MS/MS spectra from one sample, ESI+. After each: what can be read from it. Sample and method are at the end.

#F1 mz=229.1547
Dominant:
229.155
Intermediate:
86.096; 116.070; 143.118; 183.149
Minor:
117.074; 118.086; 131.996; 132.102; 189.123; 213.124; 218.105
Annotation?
Ion C11H21N2O3+, likely [M+H]+ of C11H20N2O3; structure open. Class: Carboxylic acids and derivatives. Retention time: 5.1 min.
Annotated peaks: 86.096: C5H12N+; 116.070: C5H10NO2+; 118.086: C5H12NO2+; 132.102: C6H14NO2+; 143.118: C7H15N2O+; 183.149: C10H19N2O+; 189.123: C8H17N2O3+; 213.124: C10H17N2O3+; 229.155: C11H21N2O3+ precursor

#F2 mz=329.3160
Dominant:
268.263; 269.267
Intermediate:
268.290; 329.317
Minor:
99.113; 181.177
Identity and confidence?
Composition C19H41N2O2+; not identified further. Retention time: 4.2 min.
Annotated peaks: 268.263: C17H34NO+; 329.317: C19H41N2O2+ precursor
Ranked candidates for C19H40N2O2 [M+H]+: N,N-dimethyl-3-(tetradecanoylamino)propan-1-amine oxide, CCCCCCCCCCCCCC(=O)NCCC[N+](C)(C)[O-] (0.30); 6-(2-hydroxyethylamino)-N-undecylhexanamide, CCCCCCCCCCCNC(=O)CCCCCNCCO (0.03); none of these (0.67)

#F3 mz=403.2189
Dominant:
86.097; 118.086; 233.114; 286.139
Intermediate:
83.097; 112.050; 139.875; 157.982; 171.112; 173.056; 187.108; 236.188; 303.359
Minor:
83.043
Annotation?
Ion C17H31N4O7+, likely [M+H]+ of C17H30N4O7; structure open. Class: Polypeptides. Retention time: 5.2 min.
Annotated peaks: 86.097: C5H12N+; 112.050: C4H6N3O+; 118.086: C5H12NO2+; 157.982: C3N3O5+; 171.112: C8H15N2O2+; 173.056: C6H9N2O4+; 187.108: C8H15N2O3+; 233.114: C9H17N2O5+; 286.139: C12H20N3O5+
Ranked candidates for C17H30N4O7 [M+H]+: CC(C)CC(N)C(=O)NCC(=O)NC(CC(=O)O)C(=O)NC(C(=O)O)C(C)C (in silico) (0.17); none of these (0.83)

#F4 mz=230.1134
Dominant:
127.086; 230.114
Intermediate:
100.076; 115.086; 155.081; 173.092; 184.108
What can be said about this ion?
Composition C9H16N3O4+; not identified further. Retention time: 5.9 min.
Annotated peaks: 100.076: C5H10NO+; 115.086: C5H11N2O+; 127.086: C6H11N2O+; 155.081: C7H11N2O2+; 173.092: C7H13N2O3+; 184.108: C8H14N3O2+; 230.114: C9H16N3O4+ precursor

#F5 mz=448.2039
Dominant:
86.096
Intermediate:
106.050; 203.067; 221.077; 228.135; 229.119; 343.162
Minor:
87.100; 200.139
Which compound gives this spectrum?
Ion C17H30N5O9+, likely [M+H]+ of C17H29N5O9; structure open. Class: Polypeptides. Retention time: 5.6 min.
Annotated peaks: 86.096: C5H12N+; 106.050: C3H8NO3+; 203.067: C7H11N2O5+; 221.077: C7H13N2O6+; 228.135: C10H18N3O3+; 229.119: C10H17N2O4+; 343.162: C14H23N4O6+
Ranked candidates for C17H29N5O9 [M+H]+: CC(C)CC(N)C(=O)NC(CC(N)=O)C(=O)NC(CC(=O)O)C(=O)NC(CO)C(=O)O (in silico) (0.05); CC(C)CC(NC(=O)CNC(=O)CN)C(=O)NC(CC(=O)O)C(=O)NC(CO)C(=O)O (in silico) (0.05); none of these (0.90)

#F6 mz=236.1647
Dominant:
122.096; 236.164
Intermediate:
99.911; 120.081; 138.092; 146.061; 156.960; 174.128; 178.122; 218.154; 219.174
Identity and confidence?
Composition C14H22NO2+; not identified further. Retention time: 3.8 min.
Annotated peaks: 120.081: C8H10N+; 122.096: C8H12N+; 138.092: C8H12NO+; 174.128: C12H16N+; 178.122: C11H16NO+; 218.154: C14H20NO+; 236.164: C14H22NO2+ precursor

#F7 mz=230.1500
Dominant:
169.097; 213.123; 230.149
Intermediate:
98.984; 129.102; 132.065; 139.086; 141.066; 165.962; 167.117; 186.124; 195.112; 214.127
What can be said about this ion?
Ion C10H20N3O3+, likely [M+H]+ of C10H19N3O3; structure open. Retention time: 5.3 min.
Annotated peaks: 129.102: C6H13N2O+; 132.065: C5H10NO3+; 139.086: C7H11N2O+; 141.066: C6H9N2O2+; 167.117: C9H15N2O+; 169.097: C8H13N2O2+; 186.124: C8H16N3O2+; 195.112: C10H15N2O2+; 213.123: C10H17N2O3+; 230.149: C10H20N3O3+ precursor
Ranked candidates for C10H19N3O3 [M+H]+: CC(O)C1NC(=O)C(CCCCN)NC1=O (in silico) (0.15); none of these (0.85)

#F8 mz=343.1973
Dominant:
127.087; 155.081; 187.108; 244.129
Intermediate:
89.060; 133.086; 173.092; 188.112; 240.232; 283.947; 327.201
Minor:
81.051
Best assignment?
Ion C15H27N4O5+, likely [M+H]+ of C15H26N4O5; structure open. Retention time: 5.5 min.
Annotated peaks: 89.060: C4H9O2+; 127.087: C6H11N2O+; 133.086: C6H13O3+; 155.081: C7H11N2O2+; 173.092: C7H13N2O3+; 187.108: C8H15N2O3+; 244.129: C10H18N3O4+
Ranked candidates for C15H26N4O5 [M+H]+: CC(NC(=O)C1CCCN1C(=O)CNC(=O)C(N)C(C)C)C(=O)O (in silico) (0.22); none of these (0.78)

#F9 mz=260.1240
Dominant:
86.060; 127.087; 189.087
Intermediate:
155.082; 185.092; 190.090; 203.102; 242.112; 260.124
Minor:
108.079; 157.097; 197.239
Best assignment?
Ion C10H18N3O5+, likely [M+H]+ of C10H17N3O5; structure open. Retention time: 5.8 min.
Annotated peaks: 86.060: C4H8NO+; 127.087: C6H11N2O+; 155.082: C7H11N2O2+; 157.097: C7H13N2O2+; 185.092: C8H13N2O3+; 189.087: C7H13N2O4+; 203.102: C8H15N2O4+; 242.112: C10H16N3O4+; 260.124: C10H18N3O5+ precursor
Ranked candidates for C10H17N3O5 [M+H]+: CC(N)C(=O)N1CC(O)CC1C(=O)NCC(=O)O (0.27); none of these (0.73)

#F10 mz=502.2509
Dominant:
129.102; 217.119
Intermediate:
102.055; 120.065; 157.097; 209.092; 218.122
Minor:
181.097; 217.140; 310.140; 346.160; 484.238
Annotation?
Composition C21H36N5O9+; not identified further. Retention time: 5.7 min.
Annotated peaks: 102.055: C4H8NO2+; 120.065: C4H10NO3+; 129.102: C6H13N2O+; 157.097: C7H13N2O2+; 209.092: C10H13N2O3+; 217.119: C9H17N2O4+

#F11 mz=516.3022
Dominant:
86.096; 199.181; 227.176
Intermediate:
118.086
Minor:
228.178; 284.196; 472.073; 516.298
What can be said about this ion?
Ion C23H42N5O8+, likely [M+H]+ of C23H41N5O8; structure open. Class: Polypeptides. Retention time: 5.0 min.
Annotated peaks: 86.096: C5H12N+; 118.086: C5H12NO2+; 199.181: C11H23N2O+; 227.176: C12H23N2O2+; 284.196: C14H26N3O3+; 516.298: C23H42N5O8+ precursor

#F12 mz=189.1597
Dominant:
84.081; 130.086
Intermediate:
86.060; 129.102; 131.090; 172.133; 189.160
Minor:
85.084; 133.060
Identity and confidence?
Composition C9H21N2O2+; not identified further. Class: Carboxylic acids and derivatives. Retention time: 5.8 min.
Annotated peaks: 84.081: C5H10N+; 86.060: C4H8NO+; 129.102: C6H13N2O+; 130.086: C6H12NO2+; 172.133: C9H18NO2+; 189.160: C9H21N2O2+ precursor

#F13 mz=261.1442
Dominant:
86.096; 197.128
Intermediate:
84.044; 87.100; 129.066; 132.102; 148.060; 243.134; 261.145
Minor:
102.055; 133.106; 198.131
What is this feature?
Ion C11H21N2O5+, likely [M+H]+ of C11H20N2O5; structure open. Class: Carboxylic acids and derivatives. Retention time: 5.2 min.
Annotated peaks: 84.044: C4H6NO+; 86.096: C5H12N+; 102.055: C4H8NO2+; 129.066: C5H9N2O2+; 132.102: C6H14NO2+; 148.060: C5H10NO4+; 197.128: C10H17N2O2+; 243.134: C11H19N2O4+; 261.145: C11H21N2O5+ precursor
Ranked candidates for C11H20N2O5 [M+H]+: Glu-Leu, CC(C)CC(NC(=O)C(N)CCC(=O)O)C(=O)O (0.19); glutamylisoleucine, CCC(C)C(NC(=O)C(N)CCC(=O)O)C(=O)O (0.10); none of these (0.71)

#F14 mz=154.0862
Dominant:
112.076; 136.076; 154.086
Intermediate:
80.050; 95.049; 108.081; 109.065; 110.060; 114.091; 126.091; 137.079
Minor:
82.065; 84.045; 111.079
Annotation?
Ion C8H12NO2+, likely [M+H]+ of C8H11NO2; structure open. Retention time: 4.2 min.
Annotated peaks: 80.050: C5H6N+; 95.049: C6H7O+; 108.081: C7H10N+; 109.065: C7H9O+; 110.060: C6H8NO+; 112.076: C6H10NO+; 126.091: C7H12NO+; 136.076: C8H10NO+; 154.086: C8H12NO2+ precursor

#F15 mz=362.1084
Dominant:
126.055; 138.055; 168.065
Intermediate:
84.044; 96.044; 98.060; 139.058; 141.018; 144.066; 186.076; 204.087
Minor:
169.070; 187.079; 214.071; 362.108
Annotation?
Composition C14H20NO10+; not identified further. Class: Organooxygen compounds. Retention time: 4.8 min.
Annotated peaks: 84.044: C4H6NO+; 96.044: C5H6NO+; 98.060: C5H8NO+; 126.055: C6H8NO2+; 138.055: C7H8NO2+; 141.018: C6H5O4+; 144.066: C6H10NO3+; 168.065: C8H10NO3+; 186.076: C8H12NO4+; 204.087: C8H14NO5+; 362.108: C14H20NO10+ precursor

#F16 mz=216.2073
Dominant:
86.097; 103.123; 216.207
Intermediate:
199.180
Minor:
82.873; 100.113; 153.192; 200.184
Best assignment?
Ion C11H26N3O+, likely [M+H]+ of C11H25N3O; structure open. Retention time: 5.9 min.
Annotated peaks: 86.097: C5H12N+; 100.113: C6H14N+; 103.123: C5H15N2+; 199.180: C11H23N2O+; 216.207: C11H26N3O+ precursor
Ranked candidates for C11H25N3O [M+H]+: CC(C)CC(N)C(=O)NCCCCCN (in silico) (0.12); CCC(C)C(N)C(=O)NCCCCCN (in silico) (0.07); none of these (0.81)

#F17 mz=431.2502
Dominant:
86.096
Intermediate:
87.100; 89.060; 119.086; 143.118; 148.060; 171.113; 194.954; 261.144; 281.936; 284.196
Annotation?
Ion C19H35N4O7+, likely [M+H]+ of C19H34N4O7; structure open. Retention time: 4.9 min.
Annotated peaks: 86.096: C5H12N+; 89.060: C4H9O2+; 119.086: C9H11+; 143.118: C7H15N2O+; 148.060: C5H10NO4+; 171.113: C8H15N2O2+; 261.144: C11H21N2O5+; 284.196: C14H26N3O3+
Ranked candidates for C19H34N4O7 [M+H]+: CCC(C)C(NC(=O)CN)C(=O)NC(C(=O)NC(CCC(=O)O)C(=O)O)C(C)CC (in silico) (0.08); CCC(C)C(NC(=O)CN)C(=O)NC(CC(C)C)C(=O)NC(CCC(=O)O)C(=O)O (in silico) (0.04); CC(C)CC(N)C(=O)NCC(=O)NC(CC(C)C)C(=O)NC(CCC(=O)O)C(=O)O (0.04); none of these (0.84)

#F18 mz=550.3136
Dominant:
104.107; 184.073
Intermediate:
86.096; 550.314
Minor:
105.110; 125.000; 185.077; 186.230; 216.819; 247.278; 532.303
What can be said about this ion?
Composition C26H49NO9P+; not identified further. Class: Glycerophospholipids. Retention time: 5.3 min.
Annotated peaks: 86.096: C5H12N+; 104.107: C5H14NO+; 184.073: C5H15NO4P+; 532.303: C26H47NO8P+; 550.314: C26H49NO9P+ precursor

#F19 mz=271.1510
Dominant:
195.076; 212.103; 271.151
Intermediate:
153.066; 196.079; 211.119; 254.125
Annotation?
Ion C10H19N6O3+, likely [M+H]+ of C10H18N6O3; structure open. Class: Carboxylic acids and derivatives. Retention time: 5.3 min.
Annotated peaks: 153.066: C7H9N2O2+; 211.119: C9H15N4O2+; 212.103: C9H14N3O3+; 254.125: C10H16N5O3+; 271.151: C10H19N6O3+ precursor
Ranked candidates for C10H18N6O3 [M+H]+: N=C(N)NCCCC1NC(=O)C(CC(N)=O)NC1=O (in silico) (0.13); none of these (0.87)

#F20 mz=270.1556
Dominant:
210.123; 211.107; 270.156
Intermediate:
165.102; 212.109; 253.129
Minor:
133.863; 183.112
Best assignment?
Ion C11H20N5O3+, likely [M+H]+ of C11H19N5O3; structure open. Class: Carboxylic acids and derivatives. Retention time: 5.0 min.
Annotated peaks: 165.102: C9H13N2O+; 183.112: C9H15N2O2+; 210.123: C10H16N3O2+; 211.107: C10H15N2O3+; 253.129: C11H17N4O3+; 270.156: C11H20N5O3+ precursor

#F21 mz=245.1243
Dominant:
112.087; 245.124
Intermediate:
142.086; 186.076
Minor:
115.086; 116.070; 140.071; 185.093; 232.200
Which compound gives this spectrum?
Ion C9H17N4O4+, likely [M+H]+ of C9H16N4O4; structure open. Class: Carboxylic acids and derivatives. Retention time: 4.9 min.
Annotated peaks: 112.087: C5H10N3+; 115.086: C5H11N2O+; 116.070: C5H10NO2+; 140.071: C7H10NO2+; 142.086: C7H12NO2+; 185.093: C8H13N2O3+; 186.076: C8H12NO4+; 245.124: C9H17N4O4+ precursor
Ranked candidates for C9H16N4O4 [M+H]+: CC(=O)C(=O)NC(CCCNC(=N)N)C(=O)O (in silico) (0.05); CC(=O)C(=O)OC(=O)C(N)CCCN=C(N)N (0.05); N=C(N)NCCC(O)C(C(=O)O)N1CCC1=O (0.04); none of these (0.86)

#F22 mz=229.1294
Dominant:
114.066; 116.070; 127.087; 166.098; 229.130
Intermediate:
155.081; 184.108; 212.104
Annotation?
Ion C9H17N4O3+, likely [M+H]+ of C9H16N4O3; structure open. Class: Carboxylic acids and derivatives. Retention time: 5.9 min.
Annotated peaks: 114.066: C4H8N3O+; 116.070: C5H10NO2+; 127.087: C6H11N2O+; 155.081: C7H11N2O2+; 166.098: C8H12N3O+; 184.108: C8H14N3O2+; 212.104: C9H14N3O3+; 229.130: C9H17N4O3+ precursor
Ranked candidates for C9H16N4O3 [M+H]+: CC1NC(=NCCCC(N)C(=O)O)N=C1O (0.47); none of these (0.53)

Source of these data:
Sample origin: Homo sapiens
MS platform: Q Exactive
Preparation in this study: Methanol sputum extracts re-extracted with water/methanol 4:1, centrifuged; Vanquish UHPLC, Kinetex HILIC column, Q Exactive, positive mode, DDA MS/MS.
Clinical group: cystic fibrosis
Material: sputum
Method: HILIC positive DDA Q Exactive
Extract: methanol, then water/methanol 4:1
Treatment: tobramycin
Title: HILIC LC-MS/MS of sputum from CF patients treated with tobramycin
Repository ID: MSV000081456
